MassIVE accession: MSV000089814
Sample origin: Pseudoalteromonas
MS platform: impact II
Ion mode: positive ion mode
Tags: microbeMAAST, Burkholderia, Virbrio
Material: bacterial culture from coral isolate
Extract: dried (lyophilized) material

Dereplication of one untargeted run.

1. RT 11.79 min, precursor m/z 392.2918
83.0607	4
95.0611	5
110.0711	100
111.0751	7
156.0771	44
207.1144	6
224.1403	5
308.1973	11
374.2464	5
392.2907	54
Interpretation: Ion C22H38N3O3+, likely [M+H]+ of C22H37N3O3; structure open. Likely class: Carboxylic acids and derivatives. Estimated probability 0.98.
Annotated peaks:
  83.0607 C4H7N2+
  95.0611 C5H7N2+
  110.0711 C5H8N3+
  156.0771 C6H10N3O2+
  207.1144 C11H15N2O2+
  224.1403 C11H18N3O2+
  308.1973 C16H26N3O3+ (C6H12 lost)
  392.2907 C22H38N3O3+ precursor

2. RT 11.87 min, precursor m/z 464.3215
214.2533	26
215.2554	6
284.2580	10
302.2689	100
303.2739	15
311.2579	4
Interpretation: Ion C23H46NO8+, likely [M+H]+ of C23H45NO8; structure open. Likely class: Fatty Acyls. Estimated probability 0.97.
Annotated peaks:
  214.2533 C14H32N+
  284.2580 C17H34NO2+
  302.2689 C17H36NO3+
  311.2579 C19H35O3+

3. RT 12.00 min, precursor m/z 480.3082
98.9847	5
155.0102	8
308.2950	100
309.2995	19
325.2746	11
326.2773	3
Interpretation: Ion C23H47NO7P+, likely [M+H]+ of C23H46NO7P; structure open. Likely class: Glycerophospholipids. Estimated probability 0.96.
Candidates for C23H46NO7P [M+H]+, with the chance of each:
  GP-NAE 18:1, CCCCCCCCC=CCCCCCCCC(=O)NCCOP(=O)(O)OCC(O)CO (50%)
  CCCCCCCCC=CCCCCCCCC(=O)C(CN)OP(=O)(O)OCC(O)CO (6%)
  none of these (44%)
Annotated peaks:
  98.9847 H4O4P+
  155.0102 C3H8O5P+
  308.2950 C20H38NO+
  325.2746 C20H37O3+

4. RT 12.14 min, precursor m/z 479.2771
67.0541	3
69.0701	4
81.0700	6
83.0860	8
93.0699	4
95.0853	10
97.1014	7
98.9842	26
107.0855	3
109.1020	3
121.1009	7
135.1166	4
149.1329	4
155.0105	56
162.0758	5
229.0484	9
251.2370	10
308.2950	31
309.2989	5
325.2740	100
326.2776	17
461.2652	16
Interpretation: Composition C23H44O8P+; not identified further. Likely class: Glycerophospholipids. Estimated probability 0.91.
Annotated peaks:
  81.0700 C6H9+
  83.0860 C6H11+
  93.0699 C7H9+
  95.0853 C7H11+
  97.1014 C7H13+
  98.9842 H4O4P+
  121.1009 C9H13+
  135.1166 C10H15+
  155.0105 C3H8O5P+
  251.2370 C17H31O+
  325.2740 C20H37O3+
  461.2652 C23H42O7P+ (H2O lost)

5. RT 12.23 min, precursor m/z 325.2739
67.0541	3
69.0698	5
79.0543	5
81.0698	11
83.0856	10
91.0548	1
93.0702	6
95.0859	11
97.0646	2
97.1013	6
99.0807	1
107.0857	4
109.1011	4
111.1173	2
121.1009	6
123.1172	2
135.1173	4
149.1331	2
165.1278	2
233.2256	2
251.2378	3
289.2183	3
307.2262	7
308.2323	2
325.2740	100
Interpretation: Composition C20H37O3+; not identified further. Likely class: Glycerolipids. Estimated probability 0.99.
Annotated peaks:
  67.0541 C5H7+
  69.0698 C5H9+
  79.0543 C6H7+
  81.0698 C6H9+
  83.0856 C6H11+
  91.0548 C7H7+
  93.0702 C7H9+
  95.0859 C7H11+
  97.0646 C6H9O+
  97.1013 C7H13+
  99.0807 C6H11O+
  107.0857 C8H11+
  109.1011 C8H13+
  111.1173 C8H15+
  121.1009 C9H13+
  123.1172 C9H15+
  135.1173 C10H15+
  149.1331 C11H17+
  165.1278 C11H17O+
  233.2256 C17H29+ (C3H8O3 lost)
  251.2378 C17H31O+ (C3H6O2 lost)
  325.2740 C20H37O3+ precursor

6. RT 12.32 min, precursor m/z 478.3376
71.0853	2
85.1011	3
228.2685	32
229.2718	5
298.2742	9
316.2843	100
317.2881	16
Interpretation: Ion C24H48NO8+, likely [M+H]+ of C24H47NO8; structure open. Likely class: Fatty Acyls. Estimated probability 0.98.
Candidates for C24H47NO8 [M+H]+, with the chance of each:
  CCCCCCCCCCCCCCCNC(=O)C(O)COC1OC(CO)C(O)C(O)C1O (in silico) (11%)
  none of these (89%)
Annotated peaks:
  228.2685 C15H34N+
  298.2742 C18H36NO2+
  316.2843 C18H38NO3+

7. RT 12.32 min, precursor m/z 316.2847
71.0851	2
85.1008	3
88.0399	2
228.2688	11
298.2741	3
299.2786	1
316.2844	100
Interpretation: Composition C18H38NO3+; not identified further. Estimated probability 0.99.
Annotated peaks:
  71.0851 C5H11+
  85.1008 C6H13+
  88.0399 C3H6NO2+
  228.2688 C15H34N+ (C3H4O3 lost)
  298.2741 C18H36NO2+ (H2O lost)
  316.2844 C18H38NO3+ precursor

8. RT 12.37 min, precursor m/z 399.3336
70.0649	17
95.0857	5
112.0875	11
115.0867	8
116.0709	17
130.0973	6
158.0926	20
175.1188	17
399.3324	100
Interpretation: Ion C21H43N4O3+, likely [M+H]+ of C21H42N4O3; structure open. Likely class: Carboxylic acids and derivatives. Estimated probability 0.99.
Annotated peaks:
  70.0649 C4H8N+
  95.0857 C7H11+
  112.0875 C5H10N3+
  115.0867 C5H11N2O+
  116.0709 C5H10NO2+
  130.0973 C5H12N3O+
  158.0926 C6H12N3O2+
  175.1188 C6H15N4O2+
  399.3324 C21H43N4O3+ precursor

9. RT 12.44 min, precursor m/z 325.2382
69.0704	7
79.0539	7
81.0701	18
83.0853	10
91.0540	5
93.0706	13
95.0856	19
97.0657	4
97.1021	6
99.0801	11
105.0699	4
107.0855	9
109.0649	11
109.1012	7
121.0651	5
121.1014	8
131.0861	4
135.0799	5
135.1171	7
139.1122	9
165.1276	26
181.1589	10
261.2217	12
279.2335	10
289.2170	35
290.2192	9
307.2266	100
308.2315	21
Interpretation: Ion C19H33O4+, likely [M+H]+ of C19H32O4; structure open. Estimated probability 0.93.
Annotated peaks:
  69.0704 C5H9+
  79.0539 C6H7+
  81.0701 C6H9+
  83.0853 C6H11+
  91.0540 C7H7+
  93.0706 C7H9+
  95.0856 C7H11+
  97.0657 C6H9O+
  97.1021 C7H13+
  99.0801 C6H11O+
  105.0699 C8H9+
  107.0855 C8H11+
  109.0649 C7H9O+
  109.1012 C8H13+
  121.0651 C8H9O+
  121.1014 C9H13+
  131.0861 C10H11+
  135.0799 C9H11O+
  135.1171 C10H15+
  139.1122 C9H15O+
  165.1276 C11H17O+
  181.1589 C12H21O+
  261.2217 C18H29O+ (CH2O2 + H2O lost)
  279.2335 C18H31O2+ (CH2O2 lost)
  289.2170 C19H29O2+ (2 H2O lost)
  307.2266 C19H31O3+ (H2O lost)

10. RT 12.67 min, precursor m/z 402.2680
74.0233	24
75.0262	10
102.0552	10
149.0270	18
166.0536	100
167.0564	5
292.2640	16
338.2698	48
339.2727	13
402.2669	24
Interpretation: Ion C21H40NO4S+, likely [M+H]+ of C21H39NO4S; structure open. Likely class: Carboxylic acids and derivatives. Estimated probability 0.97.
Annotated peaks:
  74.0233 C2H4NO2+
  102.0552 C4H8NO2+
  149.0270 C5H9O3S+
  166.0536 C5H12NO3S+
  292.2640 C19H34NO+
  338.2698 C20H36NO3+ (CH4OS lost)
  402.2669 C21H40NO4S+ precursor

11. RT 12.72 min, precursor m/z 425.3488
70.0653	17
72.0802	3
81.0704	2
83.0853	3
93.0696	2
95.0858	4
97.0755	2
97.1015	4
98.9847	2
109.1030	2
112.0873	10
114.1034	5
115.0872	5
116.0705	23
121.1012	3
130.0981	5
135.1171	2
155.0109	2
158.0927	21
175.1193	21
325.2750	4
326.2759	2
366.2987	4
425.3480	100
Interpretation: Ion C23H45N4O3+, likely [M+H]+ of C23H44N4O3; structure open. Likely class: Carboxylic acids and derivatives. Estimated probability 0.99.
Annotated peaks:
  70.0653 C4H8N+
  72.0802 C4H10N+
  81.0704 C6H9+
  83.0853 C6H11+
  93.0696 C7H9+
  95.0858 C7H11+
  97.0755 C5H9N2+
  97.1015 C7H13+
  112.0873 C5H10N3+
  114.1034 C5H12N3+
  115.0872 C5H11N2O+
  116.0705 C5H10NO2+
  121.1012 C9H13+
  130.0981 C5H12N3O+
  135.1171 C10H15+
  158.0927 C6H12N3O2+
  175.1193 C6H15N4O2+
  325.2750 C20H37O3+
  366.2987 C22H40NO3+ (CH5N3 lost)
  425.3480 C23H45N4O3+ precursor

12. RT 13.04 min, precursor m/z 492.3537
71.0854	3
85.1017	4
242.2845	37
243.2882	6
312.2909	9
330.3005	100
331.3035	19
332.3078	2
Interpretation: Ion C25H50NO8+, likely [M+H]+ of C25H49NO8; structure open. Likely class: Fatty Acyls. Estimated probability 0.99.
Annotated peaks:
  85.1017 C6H13+
  242.2845 C16H36N+
  312.2909 C19H38NO2+
  330.3005 C19H40NO3+

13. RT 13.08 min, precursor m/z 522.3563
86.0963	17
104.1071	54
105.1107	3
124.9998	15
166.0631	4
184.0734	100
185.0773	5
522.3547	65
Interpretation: Level 3: LPC 18:1 | C26H52NO7P | [M+H]+. The chain is known only by its carbons and double bonds.
Annotated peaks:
  86.0963 C5H12N+
  104.1071 C5H14NO+
  124.9998 C2H6O4P+
  184.0734 C5H15NO4P+
  522.3547 C26H53NO7P+ precursor

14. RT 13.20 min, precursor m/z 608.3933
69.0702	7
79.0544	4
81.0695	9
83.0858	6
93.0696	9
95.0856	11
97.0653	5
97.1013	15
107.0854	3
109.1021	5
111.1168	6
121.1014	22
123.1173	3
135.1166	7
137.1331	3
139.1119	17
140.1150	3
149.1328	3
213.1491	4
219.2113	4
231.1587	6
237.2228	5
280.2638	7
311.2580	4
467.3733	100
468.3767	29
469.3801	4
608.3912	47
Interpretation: Composition C30H59NO9P+; not identified further. Likely class: Glycerophospholipids. Estimated probability 0.95.
Annotated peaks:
  69.0702 C5H9+
  79.0544 C6H7+
  81.0695 C6H9+
  83.0858 C6H11+
  93.0696 C7H9+
  95.0856 C7H11+
  97.0653 C6H9O+
  97.1013 C7H13+
  109.1021 C8H13+
  111.1168 C8H15+
  121.1014 C9H13+
  135.1166 C10H15+
  139.1119 C9H15O+
  219.2113 C16H27+
  231.1587 C12H23O4+
  237.2228 C16H29O+
  280.2638 C18H34NO+
  311.2580 C19H35O3+
  467.3733 C28H51O5+
  608.3912 C30H59NO9P+ precursor

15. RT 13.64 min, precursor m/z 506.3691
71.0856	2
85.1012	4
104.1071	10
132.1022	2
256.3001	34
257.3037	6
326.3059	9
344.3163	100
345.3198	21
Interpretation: Ion C26H52NO8+, likely [M+H]+ of C26H51NO8; structure open. Likely class: Fatty Acyls. Estimated probability 0.96.
Annotated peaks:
  104.1071 C5H14NO+
  256.3001 C17H38N+
  326.3059 C20H40NO2+
  344.3163 C20H42NO3+

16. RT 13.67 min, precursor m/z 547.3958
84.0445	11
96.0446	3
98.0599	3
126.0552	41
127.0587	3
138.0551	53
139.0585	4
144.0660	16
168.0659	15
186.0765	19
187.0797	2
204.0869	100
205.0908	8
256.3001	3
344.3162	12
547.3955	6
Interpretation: Ion C28H55N2O8+, likely [M+H]+ of C28H54N2O8; structure open. Likely class: Organooxygen compounds. Estimated probability 0.98.
Candidates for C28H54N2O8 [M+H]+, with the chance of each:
  Deinococcucin B, CCCCCCCCCCCCCCCCCNC(=O)C(O)COC1OC(CO)C(O)C(O)C1NC(C)=O (45%)
  CCCCCCCCCCCCCCCCCNC(COC1OC(CO)C(O)C(O)C1NC(C)=O)C(=O)O (in silico) (5%)
  none of these (50%)
Annotated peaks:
  84.0445 C4H6NO+
  126.0552 C6H8NO2+
  138.0551 C7H8NO2+
  144.0660 C6H10NO3+
  168.0659 C8H10NO3+
  186.0765 C8H12NO4+
  204.0869 C8H14NO5+
  344.3162 C20H42NO3+
  547.3955 C28H55N2O8+ precursor

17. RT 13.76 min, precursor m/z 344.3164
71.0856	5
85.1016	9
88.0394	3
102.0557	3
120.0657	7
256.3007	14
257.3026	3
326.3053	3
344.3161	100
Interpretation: Ion C20H42NO3+, likely [M+H]+ of C20H41NO3; structure open. Estimated probability 0.86.
Annotated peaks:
  71.0856 C5H11+
  85.1016 C6H13+
  88.0394 C3H6NO2+
  102.0557 C4H8NO2+
  120.0657 C4H10NO3+
  256.3007 C17H38N+ (C3H4O3 lost)
  326.3053 C20H40NO2+ (H2O lost)
  344.3161 C20H42NO3+ precursor

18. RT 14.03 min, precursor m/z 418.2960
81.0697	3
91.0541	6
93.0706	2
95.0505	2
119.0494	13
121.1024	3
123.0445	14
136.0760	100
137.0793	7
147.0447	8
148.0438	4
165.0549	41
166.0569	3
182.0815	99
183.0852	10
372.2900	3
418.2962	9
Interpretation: Ion C25H40NO4+, likely [M+H]+ of C25H39NO4; structure open. Likely class: Carboxylic acids and derivatives. Estimated probability 0.97.
Annotated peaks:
  91.0541 C7H7+
  119.0494 C8H7O+
  123.0445 C7H7O2+
  136.0760 C8H10NO+
  147.0447 C9H7O2+
  165.0549 C9H9O3+
  182.0815 C9H12NO3+
  418.2962 C25H40NO4+ precursor

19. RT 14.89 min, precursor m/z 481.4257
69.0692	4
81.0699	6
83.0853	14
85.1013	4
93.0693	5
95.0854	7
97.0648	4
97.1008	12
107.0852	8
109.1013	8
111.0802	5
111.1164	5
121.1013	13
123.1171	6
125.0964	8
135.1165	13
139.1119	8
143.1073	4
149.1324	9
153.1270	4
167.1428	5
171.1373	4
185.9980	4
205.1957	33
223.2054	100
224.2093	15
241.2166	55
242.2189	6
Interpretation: Composition C30H57O4+; not identified further. Estimated probability 0.96.
Annotated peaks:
  69.0692 C5H9+
  81.0699 C6H9+
  83.0853 C6H11+
  85.1013 C6H13+
  93.0693 C7H9+
  95.0854 C7H11+
  97.1008 C7H13+
  107.0852 C8H11+
  109.1013 C8H13+
  111.0802 C7H11O+
  111.1164 C8H15+
  121.1013 C9H13+
  123.1171 C9H15+
  125.0964 C8H13O+
  135.1165 C10H15+
  139.1119 C9H15O+
  143.1073 C8H15O2+
  149.1324 C11H17+
  167.1428 C11H19O+
  205.1957 C15H25+
  223.2054 C15H27O+
  241.2166 C15H29O2+

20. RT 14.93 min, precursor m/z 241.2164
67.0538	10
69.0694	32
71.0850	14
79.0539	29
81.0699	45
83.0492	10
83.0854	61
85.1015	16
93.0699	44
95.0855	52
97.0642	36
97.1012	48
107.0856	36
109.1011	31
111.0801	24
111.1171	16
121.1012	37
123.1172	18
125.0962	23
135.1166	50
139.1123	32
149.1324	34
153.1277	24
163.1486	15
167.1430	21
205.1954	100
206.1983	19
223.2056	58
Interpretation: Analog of FA 14:1; mass difference +14.0157, +CH2. That gives C15H28O2 ([M+H]+). Likely change: one more CH2 (methylated form or homolog). The link is tentative.
Annotated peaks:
  67.0538 C5H7+
  69.0694 C5H9+
  71.0850 C5H11+
  79.0539 C6H7+
  81.0699 C6H9+
  83.0492 C5H7O+
  83.0854 C6H11+
  85.1015 C6H13+
  93.0699 C7H9+
  95.0855 C7H11+
  97.0642 C6H9O+
  97.1012 C7H13+
  107.0856 C8H11+
  109.1011 C8H13+
  111.0801 C7H11O+
  111.1171 C8H15+
  121.1012 C9H13+
  123.1172 C9H15+
  125.0962 C8H13O+
  139.1123 C9H15O+
  153.1277 C10H17O+ (C5H12O lost)
  163.1486 C12H19+ (C3H10O2 lost)
  167.1430 C11H19O+ (C4H10O lost)
  205.1954 C15H25+ (2 H2O lost)
  223.2056 C15H27O+ (H2O lost)

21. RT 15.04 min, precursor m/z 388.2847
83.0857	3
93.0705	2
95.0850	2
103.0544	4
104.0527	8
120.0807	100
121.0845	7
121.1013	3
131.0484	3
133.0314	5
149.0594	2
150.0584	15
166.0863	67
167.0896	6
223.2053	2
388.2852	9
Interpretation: Ion C24H38NO3+, likely [M+H]+ of C24H37NO3; structure open. Likely class: Carboxylic acids and derivatives. Estimated probability 0.97.
Annotated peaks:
  120.0807 C8H10N+
  166.0863 C9H12NO2+
  388.2852 C24H38NO3+ precursor

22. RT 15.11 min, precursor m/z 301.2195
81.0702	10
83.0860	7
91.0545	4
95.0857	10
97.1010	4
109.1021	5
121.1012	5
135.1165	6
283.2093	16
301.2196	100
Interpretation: Level 4: C17H33O2S+.
Annotated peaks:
  81.0702 C6H9+
  83.0860 C6H11+
  91.0545 C7H7+
  95.0857 C7H11+
  97.1010 C7H13+
  109.1021 C8H13+
  121.1012 C9H13+
  135.1165 C10H15+
  283.2093 C17H31OS+ (H2O lost)
  301.2196 C17H33O2S+ precursor
